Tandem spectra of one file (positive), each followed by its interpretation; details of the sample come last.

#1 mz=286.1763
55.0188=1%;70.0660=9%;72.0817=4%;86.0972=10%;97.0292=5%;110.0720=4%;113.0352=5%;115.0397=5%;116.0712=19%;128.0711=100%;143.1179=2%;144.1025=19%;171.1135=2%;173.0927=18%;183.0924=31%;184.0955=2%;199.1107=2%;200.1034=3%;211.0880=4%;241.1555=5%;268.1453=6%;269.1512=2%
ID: C13H24N3O4+; most likely C13H23N3O4 as [M+H]+. No structure assigned. (p = 0.98). Retention 6.2 min.
Peak assignments: 70.0660: C4H8N+; 72.0817: C4H10N+; 86.0972: C5H12N+; 97.0292: C5H5O2+; 110.0720: C5H8N3+; 113.0352: C4H5N2O2+; 115.0397: C5H7O3+; 116.0712: C5H10NO2+; 128.0711: C6H10NO2+; 144.1025: C7H14NO2+; 173.0927: C7H13N2O3+; 183.0924: C12H11N2+; 241.1555: C12H21N2O3+ (loss of CH3NO)

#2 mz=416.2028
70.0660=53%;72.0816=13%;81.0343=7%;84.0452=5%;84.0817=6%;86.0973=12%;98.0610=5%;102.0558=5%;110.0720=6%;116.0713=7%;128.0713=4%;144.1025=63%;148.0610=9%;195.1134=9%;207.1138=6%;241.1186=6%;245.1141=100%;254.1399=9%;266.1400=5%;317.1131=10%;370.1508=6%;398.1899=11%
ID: C18H30N3O8+; most likely C18H29N3O8 as [M+H]+. No structure assigned. (p = 0.96). Retention 6.2 min.
Peak assignments: 70.0660: C4H8N+; 72.0816: C4H10N+; 81.0343: C5H5O+; 84.0452: C4H6NO+; 84.0817: C5H10N+; 86.0973: C5H12N+; 98.0610: C5H8NO+; 102.0558: C4H8NO2+; 110.0720: C5H8N3+; 116.0713: C5H10NO2+; 128.0713: C6H10NO2+; 144.1025: C7H14NO2+; 148.0610: C5H10NO4+; 195.1134: C10H15N2O2+; 207.1138: C11H15N2O2+; 241.1186: C11H17N2O4+; 245.1141: C10H17N2O5+; 254.1399: C13H20NO4+; 266.1400: C14H20NO4+; 370.1508: C17H24NO8+ (loss of CH6N2)

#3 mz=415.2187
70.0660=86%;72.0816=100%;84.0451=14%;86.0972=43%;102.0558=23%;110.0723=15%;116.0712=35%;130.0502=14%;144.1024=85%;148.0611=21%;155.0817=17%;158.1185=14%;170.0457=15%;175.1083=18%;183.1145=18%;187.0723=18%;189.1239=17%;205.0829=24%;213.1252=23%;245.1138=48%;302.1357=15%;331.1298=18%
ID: C18H31N4O7+; most likely C18H30N4O7 as [M+H]+. No structure assigned. (p = 0.97). Retention 6.2 min.
Peak assignments: 70.0660: C4H8N+; 72.0816: C4H10N+; 84.0451: C4H6NO+; 86.0972: C5H12N+; 102.0558: C4H8NO2+; 110.0723: C5H8N3+; 116.0712: C5H10NO2+; 130.0502: C5H8NO3+; 144.1024: C7H14NO2+; 148.0611: C5H10NO4+; 155.0817: C7H11N2O2+; 158.1185: C8H16NO2+; 170.0457: C7H8NO4+; 175.1083: C7H15N2O3+; 183.1145: C9H15N2O2+; 187.0723: C7H11N2O4+; 189.1239: C8H17N2O3+; 205.0829: C7H13N2O5+; 213.1252: C10H17N2O3+; 245.1138: C10H17N2O5+; 302.1357: C12H20N3O6+

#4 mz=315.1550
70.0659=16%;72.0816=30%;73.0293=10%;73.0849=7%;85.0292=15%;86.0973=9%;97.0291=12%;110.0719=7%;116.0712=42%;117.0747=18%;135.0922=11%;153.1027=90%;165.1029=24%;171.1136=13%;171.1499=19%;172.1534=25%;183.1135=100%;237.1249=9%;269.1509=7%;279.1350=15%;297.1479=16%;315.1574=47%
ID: C14H23N2O6+; most likely C14H22N2O6 as [M+H]+. No structure assigned. (p = 0.87). Retention 6.2 min.
Peak assignments: 70.0659: C4H8N+; 72.0816: C4H10N+; 73.0293: C3H5O2+; 85.0292: C4H5O2+; 86.0973: C5H12N+; 97.0291: C5H5O2+; 116.0712: C5H10NO2+; 135.0922: C8H11N2+; 153.1027: C8H13N2O+; 165.1029: C9H13N2O+; 171.1136: C8H15N2O2+; 171.1499: C9H19N2O+; 183.1135: C9H15N2O2+; 237.1249: C12H17N2O3+ (loss of C2H6O3); 269.1509: C13H21N2O4+ (loss of CH2O2); 279.1350: C14H19N2O4+ (loss of 2 H2O); 315.1574: C14H23N2O6+ (precursor)

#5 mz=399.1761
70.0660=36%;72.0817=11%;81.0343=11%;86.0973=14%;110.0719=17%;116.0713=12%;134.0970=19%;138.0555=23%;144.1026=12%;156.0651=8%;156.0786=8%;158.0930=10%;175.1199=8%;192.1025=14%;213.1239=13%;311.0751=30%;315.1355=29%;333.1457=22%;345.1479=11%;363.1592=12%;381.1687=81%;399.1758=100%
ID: Composition C18H27N2O8+; not identified further. This ion alone may not settle the call. (p = 0.95). Retention 6.2 min.
Peak assignments: 70.0660: C4H8N+; 72.0817: C4H10N+; 81.0343: C5H5O+; 86.0973: C5H12N+; 116.0713: C5H10NO2+; 134.0970: C9H12N+; 138.0555: C7H8NO2+; 144.1026: C7H14NO2+; 192.1025: C11H14NO2+; 213.1239: C10H17N2O3+; 315.1355: C17H19N2O4+ (loss of CH8O4); 333.1457: C17H21N2O5+ (loss of CH6O3); 381.1687: C18H25N2O7+ (loss of H2O); 399.1758: C18H27N2O8+ (precursor)

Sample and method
Source given for the study: cereal vinegar sediment (food)
MS platform: Q Exactive HF-X
Preparation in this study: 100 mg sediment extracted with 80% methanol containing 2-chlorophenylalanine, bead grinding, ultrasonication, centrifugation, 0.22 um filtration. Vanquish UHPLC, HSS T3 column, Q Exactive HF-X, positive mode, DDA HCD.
Run details: material: cereal vinegar sediment; method: positive mode, HSS T3, Q Exactive HF-X; extract: 80% methanol
Study: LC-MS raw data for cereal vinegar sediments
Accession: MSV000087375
